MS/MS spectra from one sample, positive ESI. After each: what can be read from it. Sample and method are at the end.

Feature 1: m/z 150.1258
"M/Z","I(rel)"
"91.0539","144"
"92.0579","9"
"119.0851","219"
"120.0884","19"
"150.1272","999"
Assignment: The ion is C10H16N+. (p = 0.92). RT = 121 s.
Peaks:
- 91.0539 C7H7+ loss of C3H9N
- 119.0851 C9H11+ loss of CH5N
- 150.1272 precursor

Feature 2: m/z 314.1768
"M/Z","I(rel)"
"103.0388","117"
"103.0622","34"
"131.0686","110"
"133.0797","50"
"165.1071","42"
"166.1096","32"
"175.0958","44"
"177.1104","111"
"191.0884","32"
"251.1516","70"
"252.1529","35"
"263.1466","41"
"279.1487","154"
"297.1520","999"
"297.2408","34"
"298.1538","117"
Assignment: C12H28NO8+; most likely C12H24O8 as [M+NH4]+. No structure assigned. (p = 0.93). RT = 131 s.
Peaks:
- 103.0388 C4H7O3+
- 131.0686 C6H11O3+
- 177.1104 C8H17O4+
- 251.1516 C11H23O6+ loss of CH5NO2
- 297.1520 C12H25O8+ loss of NH3

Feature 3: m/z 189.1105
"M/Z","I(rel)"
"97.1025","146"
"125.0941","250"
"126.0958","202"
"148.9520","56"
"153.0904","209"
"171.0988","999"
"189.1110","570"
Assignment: [M+H]+, C9H16O4, O=C(O)CCCCCCCC(=O)O, Azelaic acid [level 2] Lipid shorthand: FA 9:1;O2. Compound class: Lipids and lipid-like molecules / Fatty Acyls. RT = 188 s.
Peaks:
- 97.1025 C7H13+ loss of C2H4O4
- 125.0941 C8H13O+ loss of CH2O2 + H2O
- 153.0904 C9H13O2+ loss of 2 H2O
- 189.1110 precursor

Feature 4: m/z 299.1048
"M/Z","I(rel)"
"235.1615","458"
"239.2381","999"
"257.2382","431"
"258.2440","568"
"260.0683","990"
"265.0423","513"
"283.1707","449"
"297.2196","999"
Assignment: Not annotated. RT = 231 s

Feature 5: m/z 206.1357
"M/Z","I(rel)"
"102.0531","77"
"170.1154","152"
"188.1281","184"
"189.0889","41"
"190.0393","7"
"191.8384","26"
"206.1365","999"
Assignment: Best structure, with high confidence: Dexpanthenol, CC(C)(CO)C(O)C(=O)NCCCO (C9H19NO4, [M+H]+). Class: Fatty Acyls. (p = 0.91). RT = 248 s.
Peaks:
- 102.0531 C4H8NO2+
- 170.1154 C9H16NO2+ loss of 2 H2O
- 188.1281 C9H18NO3+ loss of H2O
- 206.1365 precursor
Ranked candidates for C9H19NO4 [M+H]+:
- Dexpanthenol, CC(C)(CO)C(O)C(=O)NCCCO, p=91%
- other, p=9%

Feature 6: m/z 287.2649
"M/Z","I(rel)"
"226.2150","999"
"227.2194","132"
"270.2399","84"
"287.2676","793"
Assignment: C16H35N2O2+; most likely C16H34N2O2 as [M+H]+. No structure assigned. (p = 0.99). RT = 272 s.
Peaks:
- 226.2150 C14H28NO+ loss of C2H7NO
- 270.2399 C16H32NO2+ loss of NH3
- 287.2676 precursor
Ranked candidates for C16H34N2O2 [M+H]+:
- N-[2-(2-hydroxyethylamino)ethyl]dodecanamide, CCCCCCCCCCCC(=O)NCCNCCO, p=47%
- N-(2-aminoethyl)-N-(2-hydroxyethyl)dodecanamide, CCCCCCCCCCCC(=O)N(CCN)CCO, p=5%
- other, p=48%

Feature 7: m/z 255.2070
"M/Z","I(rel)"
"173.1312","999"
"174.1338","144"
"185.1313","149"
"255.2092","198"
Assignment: The ion is C19H27+. (p = 1.00). RT = 392 s.
Peaks:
- 173.1312 C13H17+ loss of C6H10
- 185.1313 C14H17+ loss of C5H10
- 255.2092 precursor
Ranked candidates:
- C=C1CCCC2(C)c3ccc(C(C)C)cc3CCC12 as [M+H]+, p=30%
- 18-Norabieta-8,11,13-trien-4-ol, CC(C)c1ccc2c(c1)CCC1C(C)(O)CCCC21C as [M+H-H2O]+, p=28%
- C=C1CCC(C)C2c3ccc(C(C)C)cc3CCC12 as [M+H]+, p=6%
- CC1=CCC2(C)c3ccc(C(C)C)cc3CCC2C1 as [M+H]+, p=5%
- other, p=31%

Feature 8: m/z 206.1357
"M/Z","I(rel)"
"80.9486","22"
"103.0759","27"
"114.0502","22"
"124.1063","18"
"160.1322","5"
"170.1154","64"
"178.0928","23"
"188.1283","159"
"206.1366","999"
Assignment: The ion is C9H20NO4+. (p = 0.92). RT = 425 s.
Peaks:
- 103.0759 C5H11O2+
- 170.1154 C9H16NO2+ loss of 2 H2O
- 188.1283 C9H18NO3+ loss of H2O
- 206.1366 precursor
Ranked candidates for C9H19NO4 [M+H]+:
- Dexpanthenol, CC(C)(CO)C(O)C(=O)NCCCO, p=7%
- 2-(hydroxymethyl)-6-propylpiperidine-3,4,5-triol, CCCC1NC(CO)C(O)C(O)C1O, p=6%
- other, p=87%

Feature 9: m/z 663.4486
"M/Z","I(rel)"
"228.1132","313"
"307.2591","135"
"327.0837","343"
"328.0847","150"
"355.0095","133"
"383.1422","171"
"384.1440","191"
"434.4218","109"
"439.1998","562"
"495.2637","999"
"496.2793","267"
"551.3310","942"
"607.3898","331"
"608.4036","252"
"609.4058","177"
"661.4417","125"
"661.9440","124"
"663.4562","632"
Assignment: Level 3: C42H63O4P | [M+H]+ | Tris(2,4-di-tert-butylphenyl)phosphate or isomer | CC(C)(C)c1ccc(OP(=O)(Oc2ccc(C(C)(C)C)cc2C(C)(C)C)Oc2ccc(C(C)(C)C)cc2C(C)(C)C)c(C(C)(C)C)c1. RT = 568 s.
Peaks:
- 383.1422 C22H24O4P+
- 439.1998 C26H32O4P+
- 495.2637 C30H40O4P+
- 551.3310 C34H48O4P+
- 607.3898 C38H56O4P+ loss of C4H8
- 663.4562 precursor

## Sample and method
Instrument: maXis
Preparation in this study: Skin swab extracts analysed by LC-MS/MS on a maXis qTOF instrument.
This injection: run type: pooled QC
Title: skin swabs
MassIVE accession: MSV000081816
